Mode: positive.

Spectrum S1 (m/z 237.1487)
ions = [(81.070,10,"C6H9+"),(93.070,12,"C7H9+"),(95.049,6,"C6H7O+"),(95.086,19,"C7H11+"),(99.080,26),(105.070,7,"C8H9+"),(107.085,9,"C8H11+"),(109.065,11,"C7H9O+"),(109.101,6,"C8H13+"),(119.085,8,"C9H11+"),(121.065,8,"C8H9O+"),(121.101,12,"C9H13+"),(123.080,28,"C8H11O+"),(127.112,26),(131.086,11,"C10H11+"),(133.101,9,"C10H13+"),(137.060,11,"C8H9O2+"),(139.075,100,"C8H11O2+"),(149.096,19,"C10H13O+"),(151.075,72,"C9H11O2+"),(155.107,7),(159.117,6,"C12H15+"),(173.132,12),(177.091,7,"C11H13O2+"),(191.143,7,"C13H19O+"),(201.127,6,"C14H17O+"),(219.138,32,"C14H19O2+"),(237.148,76,"C14H21O3+ (precursor)")]
Best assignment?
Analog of 1,7,7-Trimethyl-1,2,3,3a,5a,6,7,8-Octahydrocyclopenta[c]pentalene-4-Carboxylic Acid (CC1CCC2C(C(=O)O)=CC3CC(C)(C)CC132); mass difference +1.9793, +O -CH2. Ion C14H21O3+, neutral C14H20O3. The scaffold is a hypothesis. Eluted at 210 s.

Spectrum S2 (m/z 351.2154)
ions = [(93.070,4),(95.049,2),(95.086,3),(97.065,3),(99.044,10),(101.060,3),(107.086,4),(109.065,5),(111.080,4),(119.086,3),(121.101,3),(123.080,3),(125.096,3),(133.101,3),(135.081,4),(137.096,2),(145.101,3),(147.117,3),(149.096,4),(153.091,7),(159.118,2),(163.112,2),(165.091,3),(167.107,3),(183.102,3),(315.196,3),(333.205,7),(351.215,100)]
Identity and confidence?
Unassigned. Eluted at 215 s.

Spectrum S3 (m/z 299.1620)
ions = [(81.070,14,"C6H9+"),(83.086,38,"C6H11+"),(95.049,10,"C6H7O+"),(95.086,12,"C7H11+"),(97.065,9,"C6H9O+"),(98.984,34),(99.044,46,"C5H7O2+"),(101.096,59,"C6H13O+"),(105.070,9,"C8H9+"),(107.086,10,"C8H11+"),(109.065,9,"C7H9O+"),(109.101,8,"C8H13+"),(111.080,11,"C7H11O+"),(119.086,11,"C9H11+"),(121.101,7,"C9H13+"),(123.081,9,"C8H11O+"),(125.000,9),(125.096,9,"C8H13O+"),(135.081,8,"C9H11O+"),(137.060,8,"C8H9O2+"),(137.096,14,"C9H13O+"),(143.011,31,"C7H4NaO2+"),(157.101,8,"C12H13+"),(171.118,8,"C13H15+"),(199.073,100,"C11H12NaO2+"),(253.195,8),(267.064,8),(299.162,31,"C17H24NaO3+ (precursor)")]
Which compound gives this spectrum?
Composition C17H24NaO3+; not identified further. Another ion of the same compound would help confirm this. Eluted at 216 s.

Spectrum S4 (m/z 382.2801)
ions = [(97.065,23,"C6H9O+"),(115.075,100,"C6H11O2+"),(117.091,38,"C6H13O2+"),(173.117,6,"C9H17O3+"),(175.133,12,"C9H19O3+"),(231.160,8)]
Best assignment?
Ion C18H40NO7+, likely [M+NH4]+ of C18H36O7; structure open. Eluted at 224 s.
Structure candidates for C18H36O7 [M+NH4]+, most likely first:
  CC(O)COC(C)COC(C)COC(C)COC(C)COCC1CO1 (in silico) 0.07
  CC(O)COC(C)COCC(C)OCC(C)OCC1COC(C)(C)O1 0.04
  CC(=O)COCC(C)OCC(C)OCC(C)OCC(C)OCC(C)O (in silico) 0.03
  other 0.86

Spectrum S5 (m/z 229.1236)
ions = [(81.070,5,"C6H9+"),(91.054,7,"C7H7+"),(93.070,5,"C7H9+"),(105.070,11,"C8H9+"),(109.101,15,"C8H13+"),(128.062,5),(129.070,10,"C10H9+"),(131.085,13,"C10H11+"),(141.070,11,"C11H9+"),(142.078,7),(143.085,23,"C11H11+"),(145.101,8,"C11H13+"),(155.086,29,"C12H11+"),(157.101,18,"C12H13+"),(159.080,6,"C11H11O+"),(168.093,26,"C13H12+•"),(169.101,8,"C13H13+"),(171.117,5,"C13H15+"),(173.133,7,"C13H17+"),(183.117,100,"C14H15+"),(185.133,8,"C14H17+"),(187.076,7,"C12H11O2+"),(187.112,5,"C13H15O+"),(193.100,6,"C15H13+"),(201.127,16,"C14H17O+"),(203.095,6),(211.112,30,"C15H15O+"),(229.123,74,"C15H17O2+ (precursor)")]
Which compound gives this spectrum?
Composition C15H17O2+; not identified further. Eluted at 225 s.

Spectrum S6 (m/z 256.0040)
ions = [(151.018,6),(158.976,73,"C7H5Cl2+"),(185.987,3,"C8H6Cl2N+"),(186.971,37,"C8H5Cl2O+"),(256.004,100,"C10H8Cl2N3O+ (precursor)")]
What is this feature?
Ion C10H8Cl2N3O+, likely [M+H]+ of C10H7Cl2N3O; structure open. Eluted at 232 s.
Structure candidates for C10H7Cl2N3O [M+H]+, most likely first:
  1-(2,4-dichlorophenyl)-2-(1,2,4-triazol-1-yl)ethanone, O=C(Cn1cncn1)c1ccc(Cl)cc1Cl 0.18
  1-[2-(2,4-dichlorophenyl)oxiran-2-yl]-1,2,4-triazole, Clc1ccc(C2(n3cncn3)CO2)c(Cl)c1 0.06
  other 0.76

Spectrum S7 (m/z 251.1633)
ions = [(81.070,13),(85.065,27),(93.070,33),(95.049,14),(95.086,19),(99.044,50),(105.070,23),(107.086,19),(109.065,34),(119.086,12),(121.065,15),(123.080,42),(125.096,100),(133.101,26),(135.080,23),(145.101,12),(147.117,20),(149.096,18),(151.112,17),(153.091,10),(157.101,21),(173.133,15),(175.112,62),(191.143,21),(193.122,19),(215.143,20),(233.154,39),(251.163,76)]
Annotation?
Not annotated. Eluted at 237 s.

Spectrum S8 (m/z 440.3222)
ions = [(87.081,4,"C5H11O+"),(97.065,28,"C6H9O+"),(115.075,100,"C6H11O2+"),(117.091,64,"C6H13O2+"),(141.127,19,"C9H17O+"),(173.117,7,"C9H17O3+"),(175.133,21,"C9H19O3+"),(231.159,5,"C12H23O4+"),(233.175,6,"C12H25O4+")]
What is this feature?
Ion C21H46NO8+, likely [M+NH4]+ of C21H42O8; structure open. Eluted at 247 s.
Structure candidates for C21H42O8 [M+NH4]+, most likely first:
  CC(O)COC(C)COC(C)COC(C)COC(C)COC(C)COCC1CO1 (in silico) 0.13
  other 0.87

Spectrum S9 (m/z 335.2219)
ions = [(81.070,20,"C6H9+"),(85.065,18,"C5H9O+"),(93.070,26,"C7H9+"),(95.085,25,"C7H11+"),(99.044,35,"C5H7O2+"),(105.070,17,"C8H9+"),(107.085,29,"C8H11+"),(109.065,25,"C7H9O+"),(111.080,13,"C7H11O+"),(119.086,26,"C9H11+"),(121.101,20,"C9H13+"),(123.080,18,"C8H11O+"),(125.096,20,"C8H13O+"),(131.086,15,"C10H11+"),(133.101,21,"C10H13+"),(135.080,13,"C9H11O+"),(137.096,14,"C9H13O+"),(145.101,23,"C11H13+"),(147.116,36,"C11H15+"),(149.096,17,"C10H13O+"),(151.112,14,"C10H15O+"),(159.117,14,"C12H15+"),(171.117,19),(189.128,27,"C13H17O+"),(207.138,19),(299.199,17),(317.211,29,"C20H29O3+"),(335.220,100,"C20H31O4+ (precursor)")]
What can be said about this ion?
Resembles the [M+H-H2O]+ spectrum of FA 18:3;O2 (m/z 293.2111); the precursor differs by +C2H2O. That gives C20H31O4+. Treat the relationship as a lead only. Eluted at 255 s.

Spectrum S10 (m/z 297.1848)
ions = [(81.070,3,"C6H9+"),(93.070,8,"C7H9+"),(95.086,5,"C7H11+"),(105.070,2,"C8H9+"),(107.086,5,"C8H11+"),(109.065,3,"C7H9O+"),(119.086,4,"C9H11+"),(121.101,2,"C9H13+"),(125.096,3,"C8H13O+"),(131.085,7,"C10H11+"),(133.101,4,"C10H13+"),(143.085,3,"C11H11+"),(145.101,56,"C11H13+"),(157.101,6,"C12H13+"),(169.101,5,"C13H13+"),(171.117,3,"C13H15+"),(181.101,4,"C14H13+"),(183.117,5,"C14H15+"),(195.117,24,"C15H15+"),(209.133,10,"C16H17+"),(211.148,5,"C16H19+"),(221.133,2,"C17H17+"),(236.156,23,"C18H20+•"),(237.164,6,"C18H21+"),(251.180,30,"C19H23+"),(274.105,2),(282.161,18,"C19H22O2+•"),(297.185,100,"C20H25O2+ (precursor)")]
Which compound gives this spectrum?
Composition C20H25O2+; not identified further. Eluted at 258 s.

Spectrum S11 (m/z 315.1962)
ions = [(79.054,6,"C6H7+"),(81.070,18,"C6H9+"),(83.086,7,"C6H11+"),(93.070,7,"C7H9+"),(95.086,8,"C7H11+"),(97.101,18,"C7H13+"),(107.085,12,"C8H11+"),(109.065,31,"C7H9O+"),(125.096,19,"C8H13O+"),(131.086,9,"C10H11+"),(135.080,19,"C9H11O+"),(145.101,10,"C11H13+"),(155.085,10,"C12H11+"),(157.101,13,"C12H13+"),(169.101,7,"C13H13+"),(171.117,9,"C13H15+"),(175.112,8,"C12H15O+"),(183.117,8,"C14H15+"),(189.112,14),(195.117,29,"C15H15+"),(209.133,5,"C16H17+"),(211.148,23,"C16H19+"),(227.143,6,"C16H19O+"),(251.180,49,"C19H23+"),(269.190,65,"C19H25O+"),(283.096,9),(297.185,100,"C20H25O2+"),(315.195,50,"C20H27O3+ (precursor)")]
Best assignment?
Composition C20H27O3+; not identified further. Eluted at 259 s.

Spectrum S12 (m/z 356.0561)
ions = [(82.040,5,"C3H4N3+"),(83.049,78,"C5H7O+"),(84.056,7,"C3H6N3+"),(101.060,86,"C5H9O2+"),(158.976,53,"C7H5Cl2+"),(186.971,17,"C8H5Cl2O+"),(256.004,100,"C10H8Cl2N3O+"),(356.055,12,"C15H16Cl2N3O3+ (precursor)")]
Best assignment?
Ion C15H16Cl2N3O3+, likely [M+H]+ of C15H15Cl2N3O3; structure open. Eluted at 261 s.
Structure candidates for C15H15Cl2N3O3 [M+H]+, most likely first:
  CC(=O)CC1COC(Cn2cncn2)(c2ccc(Cl)cc2Cl)O1 (in silico) 0.13
  other 0.87

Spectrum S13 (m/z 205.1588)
ions = [(81.070,7,"C6H9+"),(91.054,5,"C7H7+"),(93.070,8,"C7H9+"),(95.049,5,"C6H7O+"),(95.086,9,"C7H11+"),(105.070,15,"C8H9+"),(107.085,8,"C8H11+"),(109.065,5,"C7H9O+"),(113.096,6,"C7H13O+"),(117.070,5,"C9H9+"),(119.085,7,"C9H11+"),(121.101,9,"C9H13+"),(131.085,13,"C10H11+"),(135.080,4,"C9H11O+"),(135.117,5,"C10H15+"),(145.065,3),(145.101,27,"C11H13+"),(147.081,4,"C10H11O+"),(147.117,23,"C11H15+"),(159.080,4),(159.117,11,"C12H15+"),(161.133,4,"C12H17+"),(163.112,8,"C11H15O+"),(163.148,3,"C12H19+"),(177.127,4,"C12H17O+"),(187.112,9),(187.148,29,"C14H19+"),(205.159,100,"C14H21O+ (precursor)")]
Identity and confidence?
Composition C14H21O+; not identified further. Eluted at 263 s.

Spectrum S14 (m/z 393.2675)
ions = [(81.070,33,"C6H9+"),(83.049,47,"C5H7O+"),(93.070,52,"C7H9+"),(95.049,43,"C6H7O+"),(95.086,45,"C7H11+"),(97.065,36,"C6H9O+"),(99.044,67,"C5H7O2+"),(107.085,55,"C8H11+"),(109.065,50,"C7H9O+"),(111.080,28,"C7H11O+"),(119.085,32,"C9H11+"),(121.101,44,"C9H13+"),(123.080,51,"C8H11O+"),(125.096,68,"C8H13O+"),(127.111,65,"C8H15O+"),(133.101,35,"C10H13+"),(135.081,42,"C9H11O+"),(145.101,45,"C11H13+"),(149.097,46,"C10H13O+"),(155.107,42,"C9H15O2+"),(161.096,31,"C11H13O+"),(163.112,49,"C11H15O+"),(205.122,53,"C13H17O2+"),(223.132,37),(233.115,36),(357.242,33),(375.253,41),(393.264,100,"C20H41O5S+ (precursor)")]
Identity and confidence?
Formula only (level 4): C20H40O5S, [M+H]+. Eluted at 266 s.

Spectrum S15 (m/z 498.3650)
ions = [(81.070,4,"C6H9+"),(97.065,31,"C6H9O+"),(99.080,8,"C6H11O+"),(101.096,5,"C6H13O+"),(115.075,100,"C6H11O2+"),(117.091,93,"C6H13O2+"),(173.117,7,"C9H17O3+"),(175.133,34,"C9H19O3+"),(231.158,5),(233.175,10,"C12H25O4+")]
Which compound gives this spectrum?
Ion C24H52NO9+, likely [M+NH4]+ of C24H48O9; structure open. Eluted at 267 s.

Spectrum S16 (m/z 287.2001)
ions = [(81.070,15,"C6H9+"),(93.070,12,"C7H9+"),(95.086,24,"C7H11+"),(105.070,19,"C8H9+"),(107.085,18,"C8H11+"),(109.101,13,"C8H13+"),(119.086,20,"C9H11+"),(121.101,14,"C9H13+"),(131.086,16,"C10H11+"),(133.101,17,"C10H13+"),(143.086,19,"C11H11+"),(145.101,21,"C11H13+"),(147.117,25,"C11H15+"),(149.133,13,"C11H17+"),(157.101,18,"C12H13+"),(159.117,31,"C12H15+"),(161.096,11,"C11H13O+"),(161.132,14,"C12H17+"),(171.117,26,"C13H15+"),(173.132,33,"C13H17+"),(185.132,29,"C14H17+"),(189.127,13,"C13H17O+"),(199.148,24,"C15H19+"),(213.128,13,"C15H17O+"),(241.195,40,"C18H25+"),(259.205,23,"C18H27O+"),(269.191,27,"C19H25O+"),(287.201,100,"C19H27O2+ (precursor)")]
Identity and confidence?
Composition C19H27O2+; not identified further. Eluted at 277 s.

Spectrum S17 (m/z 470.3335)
ions = [(87.044,100,"C4H7O2+"),(99.044,4,"C5H7O2+"),(101.060,4,"C5H9O2+"),(115.075,6,"C6H11O2+"),(117.091,59,"C6H13O2+"),(175.133,21,"C9H19O3+"),(233.175,11,"C12H25O4+"),(417.262,6),(435.273,7),(453.304,6,"C22H45O9+")]
Best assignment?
Ion C22H48NO9+, likely [M+NH4]+ of C22H44O9; structure open. Eluted at 279 s.

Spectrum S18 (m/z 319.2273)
ions = [(81.070,11,"C6H9+"),(93.070,12,"C7H9+"),(95.086,15,"C7H11+"),(105.070,12,"C8H9+"),(107.086,18,"C8H11+"),(109.101,19,"C8H13+"),(119.086,8,"C9H11+"),(121.101,10,"C9H13+"),(123.117,17,"C9H15+"),(131.085,9,"C10H11+"),(133.101,16,"C10H13+"),(135.117,9,"C10H15+"),(145.101,11,"C11H13+"),(147.117,21,"C11H15+"),(149.096,17,"C10H13O+"),(151.112,38,"C10H15O+"),(159.117,10,"C12H15+"),(163.112,17,"C11H15O+"),(171.117,7,"C13H15+"),(173.132,10,"C13H17+"),(193.122,8,"C12H17O2+"),(199.148,13,"C15H19+"),(245.227,10,"C18H29+"),(255.211,76,"C19H27+"),(263.165,8,"C16H23O3+"),(273.221,100,"C19H29O+"),(301.216,39,"C20H29O2+"),(319.227,69,"C20H31O3+ (precursor)")]
Annotation?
Composition C20H31O3+; not identified further. Eluted at 285 s.

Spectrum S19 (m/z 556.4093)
ions = [(81.070,6,"C6H9+"),(93.070,5,"C7H9+"),(95.049,5,"C6H7O+"),(97.065,27,"C6H9O+"),(99.044,5,"C5H7O2+"),(99.080,6,"C6H11O+"),(101.096,5,"C6H13O+"),(107.086,8,"C8H11+"),(115.075,100,"C6H11O2+"),(117.091,56,"C6H13O2+"),(125.096,8,"C8H13O+"),(135.080,6,"C9H11O+"),(163.113,6,"C11H15O+"),(173.117,4,"C9H17O3+"),(175.133,20,"C9H19O3+"),(233.175,6,"C12H25O4+")]
What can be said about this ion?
Ion C27H58NO10+, likely [M+NH4]+ of C27H54O10; structure open. Eluted at 287 s.

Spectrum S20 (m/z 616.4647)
ions = [(97.065,4,"C6H9O+"),(99.081,6,"C6H11O+"),(115.075,15,"C6H11O2+"),(117.091,100,"C6H13O2+"),(175.133,35,"C9H19O3+"),(233.175,13,"C12H25O4+"),(291.217,6,"C15H31O5+")]
Annotation?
[M+NH4]+ of C30H62O11: PPG (10), CC(O)COC(C)COC(C)COC(C)COC(C)COC(C)COC(C)COC(C)COC(C)COC(C)CO, or an isomer much like it. Class: Organooxygen compounds. Eluted at 296 s.
Structure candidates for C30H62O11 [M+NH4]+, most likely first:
  PPG (10), CC(O)COC(C)COC(C)COC(C)COC(C)COC(C)COC(C)COC(C)COC(C)COC(C)CO 0.47
  CC(O)COC(C)COC(C)COC(C)COC(C)COCC(C)OCC(C)OCC(C)OCC(C)OCC(C)O 0.10
  other 0.43

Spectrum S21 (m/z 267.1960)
ions = [(79.055,12,"C6H7+"),(81.070,29,"C6H9+"),(83.086,13,"C6H11+"),(85.065,19,"C5H9O+"),(91.054,11,"C7H7+"),(93.070,23,"C7H9+"),(95.049,16,"C6H7O+"),(95.085,27,"C7H11+"),(97.065,12,"C6H9O+"),(99.080,25,"C6H11O+"),(105.070,12,"C8H9+"),(107.086,15,"C8H11+"),(109.065,9,"C7H9O+"),(109.101,25,"C8H13+"),(111.080,12,"C7H11O+"),(119.086,21,"C9H11+"),(121.101,20,"C9H13+"),(123.080,10,"C8H11O+"),(133.101,23,"C10H13+"),(137.096,18,"C9H13O+"),(147.117,18,"C11H15+"),(151.112,76,"C10H15O+"),(161.132,9,"C12H17+"),(203.179,14,"C15H23+"),(221.190,9,"C15H25O+"),(239.200,10,"C15H27O2+"),(249.185,50,"C16H25O2+"),(267.196,100,"C16H27O3+ (precursor)")]
What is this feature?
Ion C16H27O3+, likely [M+H]+ of C16H26O3; structure open. Eluted at 299 s.
Structure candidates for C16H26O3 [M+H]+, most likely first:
  9-(5-propylfuran-2-yl)nonanoic acid, CCCc1ccc(CCCCCCCCC(=O)O)o1 0.21
  5-Butyl-2-furanoctanoic acid, CCCCc1ccc(CCCCCCCC(=O)O)o1 0.13
  other 0.66

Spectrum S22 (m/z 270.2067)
ions = [(81.070,14,"C6H9+"),(88.039,8,"C3H6NO2+"),(93.070,12,"C7H9+"),(95.086,40,"C7H11+"),(99.080,10,"C6H11O+"),(109.101,27,"C8H13+"),(110.105,8),(112.112,37,"C7H14N+"),(116.107,100,"C6H14NO+"),(122.104,7),(126.128,8,"C8H16N+"),(137.096,16,"C9H13O+"),(154.122,15,"C9H16NO+"),(155.106,8,"C9H15O2+"),(172.133,67,"C9H18NO2+"),(210.185,12,"C13H24NO+"),(270.207,85,"C15H28NO3+ (precursor)")]
Which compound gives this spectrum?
Ion C15H28NO3+, likely [M+H]+ of C15H27NO3; structure open. Eluted at 301 s.

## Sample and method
Species named by the depositors: Homo sapiens
MS platform: Q Exactive
Sample: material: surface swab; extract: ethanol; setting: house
Title: Homechem LCMS data
Tags: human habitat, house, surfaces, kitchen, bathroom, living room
